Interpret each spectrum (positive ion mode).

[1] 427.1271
strong (>30%): 108.044 [C6H6NO+] 156.011 [C6H6NO2S+] 156.076 [C6H10N3O2+] 272.057 [C11H14NO5S+] 311.082 [C14H17NO5S+•] 337.097 427.127 [precursor]
medium (5-30%): 92.048 93.059 99.045 [C5H7O2+] 117.054 [C5H9O3+] 124.036 154.058 157.078 206.079 208.098 218.022 224.093 236.033 245.104 271.119 [C14H15N4O2+] 338.103 361.150 [C17H21N4O5+ (H2O2S lost)] 409.115 [C17H21N4O6S+ (H2O lost)]
weak (<5%): 118.064 157.013 163.059 [C6H11O5+] 209.102 247.122 248.120 [C13H18N3S+] 273.064 [C9H13N4O4S+] 273.135 [C14H17N4O2+] 274.057 339.092 343.137 361.096
Interpretation: Likely formula C17H22N4O7S ([M+H]+, ion C17H23N4O7S+). Likely class: Benzene and substituted derivatives. It comes off at 217 s.

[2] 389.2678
strong (>30%): 157.101 [C12H13+] 183.117 [C14H15+] 185.133 [C14H17+] 199.148 [C15H19+] 209.132 [C16H17+] 225.165 227.144 235.149 294.242 311.197 317.225 [C24H29+ (H8O4 lost)] 335.235 [C24H31O+ (3 H2O lost)] 353.248 [C24H33O2+ (2 H2O lost)]
medium (5-30%): 105.069 [C8H9+] 119.085 [C9H11+] 131.086 [C10H11+] 143.084 145.100 [C11H13+] 155.085 [C12H11+] 159.116 [C12H15+] 169.102 170.109 [C13H14+•] 171.114 175.111 [C12H15O+] 196.122 197.133 211.147 [C16H19+] 225.126 228.148 245.153 [C16H21O2+] 253.158 261.161 285.183 [C19H25O2+] 297.186 325.251 [C23H33O+ (CH2O2 + H2O lost)] 371.259 [C24H35O3+ (H2O lost)]
Interpretation: Ion formula C24H37O4+; adduct and structure open. Likely class: Steroids and steroid derivatives. It comes off at 293 s.

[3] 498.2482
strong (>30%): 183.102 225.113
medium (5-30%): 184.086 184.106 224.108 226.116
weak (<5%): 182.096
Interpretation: Not annotated. It comes off at 349 s.

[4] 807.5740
strong (>30%): 413.266 415.281 [C24H40NaO4+]
medium (5-30%): 357.279 [C24H37O2+] 414.269 416.285 433.292 434.294
weak (<5%): 358.281 417.288
Interpretation: Ion formula C48H80NaO8+; adduct and structure open. Likely class: Steroids and steroid derivatives. It comes off at 359 s.

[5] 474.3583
strong (>30%): 149.097 [C10H13O+] 175.148 [C13H19+] 177.164 [C13H21+] 185.135 187.148 [C14H19+] 189.163 [C14H21+] 193.158 [C13H21O+] 231.138 [C15H19O2+] 233.154 [C15H21O2+] 393.316 [C28H41O+ (CH7NO3 lost)] 411.326 [C28H43O2+ (CH5NO2 lost)] 439.322
medium (5-30%): 107.087 119.085 [C9H11+] 121.100 [C9H13+] 131.084 133.100 145.100 [C11H13+] 159.115 161.132 [C12H17+] 163.147 [C12H19+] 171.116 [C13H15+] 173.131 189.127 [C13H17O+] 199.146 201.163 [C15H21+] 203.144 217.159 [C15H21O+] 245.154 [C16H21O2+] 309.260 327.271 355.263 [C24H35O2+] 412.327 421.311 [C29H41O2+ (2 H2O + NH3 lost)] 440.330 457.332 [C29H45O4+ (NH3 lost)]
Interpretation: Likely formula C29H44O4 ([M+NH4]+, ion C29H48NO4+). It comes off at 383 s.
Ranked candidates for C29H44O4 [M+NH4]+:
  CC(C)=CCCC1=C2C(CC3(C)C2CC(O)C2C4(C)CCC(O)C(C)C4CCC23C)OC1=O (0.06)
  30-Norhederagenin, C=C1CCC2(C(=O)O)CCC3(C)C(=CCC4C5(C)CCC(O)C(C)(CO)C5CCC43C)C2C1 (0.03)
  CC1CCCC2(C(=O)O)CCC3(C)C(=CCC4C5(C)CC(=O)C(O)C(C)(C)C5CCC43C)C12 (0.03)
  none of these (0.88)

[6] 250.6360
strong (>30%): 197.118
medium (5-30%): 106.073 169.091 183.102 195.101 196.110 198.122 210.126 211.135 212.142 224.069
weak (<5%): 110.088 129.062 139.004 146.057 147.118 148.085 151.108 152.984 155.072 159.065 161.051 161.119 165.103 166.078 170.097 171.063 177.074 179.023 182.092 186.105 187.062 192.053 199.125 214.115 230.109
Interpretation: Not annotated. It comes off at 291 s.

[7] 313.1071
strong (>30%): 207.080 [C15H11O+] 221.096 [C16H13O+ (C2H4O4 lost)] 225.091 [C15H13O2+ (C3H4O3 lost)] 249.092 [C17H13O2+ (CH2O2 + H2O lost)] 267.101 [C17H15O3+ (CH2O2 lost)] 277.087
medium (5-30%): 103.055 [C8H7+] 107.049 [C7H7O+] 120.080 121.063 131.048 [C9H7O+] 145.065 [C10H9O+] 173.059 [C11H9O2+] 179.085 [C14H11+] 182.097 183.078 183.101 184.111 197.063 198.099 203.086 [C16H11+] 208.082 210.070 211.075 211.134 222.102 224.078 226.096 231.081 [C17H11O+ (CH6O4 lost)] 234.072 239.106 [C16H15O2+ (C2H2O3 lost)] 250.092 253.085 [C16H13O3+ (C2H4O2 lost)] 268.102 278.089 295.097 [C18H15O4+ (H2O lost)]
Interpretation: Likely formula C18H16O5 ([M+H]+, ion C18H17O5+). It comes off at 219 s.

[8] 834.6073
strong (>30%): 355.262 [C24H35O2+] 373.273 [C24H37O3+]
medium (5-30%): 356.266 374.277 391.287 426.323 [C24H44NO5+] 427.323 431.280
weak (<5%): 129.104 136.074 207.140 337.249 357.273 817.581
Interpretation: Ion formula C48H84NO10+; adduct and structure open. Likely class: Steroids and steroid derivatives. It comes off at 314 s.

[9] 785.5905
strong (>30%): 357.279 [C24H37O2+]
medium (5-30%): 337.251 [C24H33O+] 339.269 [C24H35O+] 355.263 [C24H35O2+] 356.266 358.282 373.275 [C24H37O3+]
weak (<5%): 161.131 189.164 195.137 215.177 221.153 229.195 243.212 321.259 338.256 359.283 374.275 375.292
Interpretation: Ion formula C48H81O8+; adduct and structure open. Likely class: Steroids and steroid derivatives. It comes off at 360 s.
Ranked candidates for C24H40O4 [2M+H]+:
  Deoxycholic acid, CC(CCC(=O)O)C1CCC2C3CCC4CC(O)CCC4(C)C3CC(O)C12C (0.30)
  ChenoDeoxyCholic acid, CC(CCC(=O)O)C1CCC2C3C(O)CC4CC(O)CCC4(C)C3CCC12C (0.13)
  Hyodeoxycholic acid, CC(CCC(=O)O)C1CCC2C3CC(O)C4CC(O)CCC4(C)C3CCC12C (0.05)
  CC(CCC(=O)O)C1CCC2C3CCC4CC(O)CCC4(C)C3C(O)CC12C (0.04)
  1beta,3alpha-Dihydroxy-5beta-cholan-24-oic Acid, CC(CCC(=O)O)C1CCC2C3CCC4CC(O)CC(O)C4(C)C3CCC12C (0.03)
  none of these (0.45)

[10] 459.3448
strong (>30%): 145.100 [C11H13+] 161.131 [C12H17+] 173.132 [C13H17+] 175.150 187.149 233.152 [C15H21O2+]
medium (5-30%): 109.099 119.085 [C9H11+] 121.102 [C9H13+] 131.087 133.100 136.075 147.114 149.130 159.117 [C12H15+] 163.150 174.135 175.117 177.167 183.100 184.075 188.147 189.164 [C14H21+] 190.167 199.145 201.163 [C15H21+] 202.168 203.179 [C15H23+] 205.157 [C14H21O+] 219.139 [C14H19O2+] 221.153 [C14H21O2+] 247.169 [C16H23O2+] 275.203 395.334 396.334 423.326 [C29H43O2+ (2 H2O lost)]
Interpretation: Likely formula C29H46O4 ([M+H]+, ion C29H47O4+). Likely class: Prenol lipids. It comes off at 368 s.

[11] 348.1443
strong (>30%): 221.097 225.089 249.090 [C17H13O2+ (CH9NO4 lost)] 267.101 [C17H15O3+ (CH7NO3 lost)] 277.085 [C18H13O3+ (H9NO3 lost)] 295.096 [C18H15O4+ (2 H2O + NH3 lost)]
medium (5-30%): 107.049 [C7H7O+] 144.081 145.064 [C10H9O+] 173.060 [C11H9O2+] 183.102 [C10H15O3+] 201.099 207.082 211.075 [C14H11O2+] 226.097 231.082 239.109 250.094 253.085 [C16H13O3+ (C2H9NO3 lost)] 268.104 271.101 296.100
weak (<5%): 96.939 107.082 131.056 146.058 161.980 178.077 197.119 210.066 219.079 [C16H11O+] 223.078 260.081 278.089 285.109 343.082
Interpretation: Likely formula C18H18O6 ([M+NH4]+, ion C18H22NO6+). It comes off at 220 s.

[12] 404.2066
strong (>30%): 105.070 [C8H9+] 121.065 [C8H9O+]
medium (5-30%): 93.068 111.044 [C6H7O2+] 119.048 [C8H7O+] 129.055 [C6H9O3+] 147.064
weak (<5%): 83.048 85.025 91.054 [C7H7+] 103.053 [C8H7+] 106.072 122.066 143.085 159.081
Interpretation: Likely formula C22H26O6 ([M+NH4]+, ion C22H30NO6+). It comes off at 317 s.
Ranked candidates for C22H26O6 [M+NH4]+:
  Cc1ccc(C2OC3COC(c4ccc(C)cc4)OC3C(C(O)CO)O2)cc1 (0.47)
  Cc1ccc(C2OCC(C(O)C(O)C3COC(c4ccc(C)cc4)O3)O2)cc1 (0.09)
  Cc1ccccc1C1OC2COC(c3ccccc3C)OC2C(C(O)CO)O1 (0.04)
  Cc1ccc(C2OCC(C3OC(c4ccc(C)cc4)OC3C(O)CO)O2)cc1 (0.03)
  none of these (0.37)

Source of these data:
Organism or sample type: Mus musculus
MS platform: impact
Material: caecum tissue
Extract: methanol-water (1:1)
Method: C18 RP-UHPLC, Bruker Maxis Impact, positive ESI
Health: healthy
Dataset: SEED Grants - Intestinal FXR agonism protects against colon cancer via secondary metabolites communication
Tags: SEED Grants, Mouse, GNPS, Metabolomics
Accession: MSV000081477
